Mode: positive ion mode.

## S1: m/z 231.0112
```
84.044 [797];
85.029 [326];
97.028 [328];
111.005 [1201] C3H4NaO3+ (C3H4O5 lost);
116.986 [370];
130.050 [836];
134.997 [899];
159.033 [714];
161.012 [941];
185.006 [8657] C5H6NaO6+ (CH2O2 lost);
189.007 [310];
203.082 [1084];
213.000 [662];
231.012 [10000] C6H8NaO8+ (precursor)
```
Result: C6H8NaO8+; most likely C6H8O8 as [M+Na]+. No structure assigned. Estimated probability 0.95. tR 3.1 min.
Possible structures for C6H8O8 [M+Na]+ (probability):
- 0.20 Hydroxycitric acid, O=C(O)CC(O)(C(=O)O)C(O)C(=O)O
- 0.05 (2,3-diformyloxy-2,3-dihydroxypropyl) formate, O=COCC(O)(OC=O)C(O)OC=O
- 0.04 O=C(O)C(O)C(O)C(O)C1(O)OC1=O
- 0.71 other

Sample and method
Source: Solanum lycopersicum
MS platform: Q Exactive
Study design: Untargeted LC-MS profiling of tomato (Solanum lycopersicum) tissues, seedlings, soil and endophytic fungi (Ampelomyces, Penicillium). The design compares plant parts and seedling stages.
Extract: methanol-water (1:1)
Material: Placenta
Method: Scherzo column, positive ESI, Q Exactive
Title: Tomato Endophyte Positive Mode
Tags: Tomato, Endophyte
